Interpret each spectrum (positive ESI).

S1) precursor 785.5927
135.1164 : 4% = C10H15+, 215.1791 : 4% = C16H23+, 357.2784 : 100% = C24H37O2+, 358.2826 : 26%, 359.2830 : 4%, 375.2906 : 20% = C24H39O3+
Assignment: Composition C48H81O8+; not identified further. (p = 1.00). It comes off at 5.2 min.
Possible structures for C24H40O4 [2M+H]+ (probability): 30% ChenoDeoxyCholic acid, CC(CCC(=O)O)C1CCC2C3C(O)CC4CC(O)CCC4(C)C3CCC12C; 6% Hyodeoxycholic acid, CC(CCC(=O)O)C1CCC2C3CC(O)C4CC(O)CCC4(C)C3CCC12C; 64% not listed

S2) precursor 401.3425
127.1120 : 21% = C8H15O+, 147.1155 : 6%, 175.1489 : 8% = C13H19+, 189.1647 : 6% = C14H21+, 215.1803 : 9% = C16H23+, 365.3245 : 12% = C27H41+, 366.3266 : 8%, 383.3311 : 100% = C27H43O+, 384.3379 : 26%, 401.3476 : 16%
Assignment: Composition C27H45O2+; not identified further. Likely class: Steroids and steroid derivatives. (p = 1.00). It comes off at 5.3 min.

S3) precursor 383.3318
127.1121 : 21% = C8H15O+, 149.1322 : 10% = C11H17+, 159.1175 : 11% = C12H15+, 161.1340 : 12% = C12H17+, 163.1429 : 10%, 189.1684 : 12%, 215.1813 : 25% = C16H23+, 365.3224 : 30% = C27H41+, 381.2470 : 16%, 383.3307 : 100% = precursor
Assignment: Composition C27H43O+; not identified further. (p = 0.97). It comes off at 5.3 min.

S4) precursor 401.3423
109.1023 : 9% = C8H13+, 127.1109 : 11% = C8H15O+, 163.1483 : 12% = C12H19+, 189.1655 : 7% = C14H21+, 201.1650 : 8% = C15H21+, 215.1788 : 7% = C16H23+, 365.3221 : 15% = C27H41+, 383.3326 : 100% = C27H43O+, 384.3354 : 26%, 401.3476 : 21%
Assignment: Composition C27H45O2+; not identified further. (p = 0.99). It comes off at 5.3 min.
Possible structures for C27H44O2 [M+H]+ (probability): 12% 24-oxocholesterol (LMST01010133), CC(C)C(=O)CCC(C)C1CCC2C3CC=C4CC(O)CCC4(C)C3CCC12C; 8% CC(CO)C(=O)CCC(C)C1CCC2C3CC=C4CCCCC4(C)C3CCC12C; 80% not listed

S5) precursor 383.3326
121.0996 : 14%, 127.1131 : 24% = C8H15O+, 161.1339 : 18% = C12H17+, 175.1484 : 14% = C13H19+, 201.1658 : 29% = C15H21+, 215.1816 : 19% = C16H23+, 255.2085 : 17%, 257.2272 : 12% = C19H29+, 365.3206 : 21% = C27H41+, 383.3316 : 100% = precursor
Assignment: Composition C27H43O+; not identified further. (p = 0.96). It comes off at 5.3 min.

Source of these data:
Organism: Homo sapiens
MS platform: impact
Preparation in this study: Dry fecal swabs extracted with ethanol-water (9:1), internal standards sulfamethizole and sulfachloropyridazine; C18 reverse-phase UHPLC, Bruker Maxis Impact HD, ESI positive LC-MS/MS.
Time: day 6
Extract: ethanol-water (9:1)
Clinical group: healthy
Method: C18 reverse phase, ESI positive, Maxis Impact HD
Material: feces
Title: Malawi Legume Study
Keywords: Stool, metabolomics
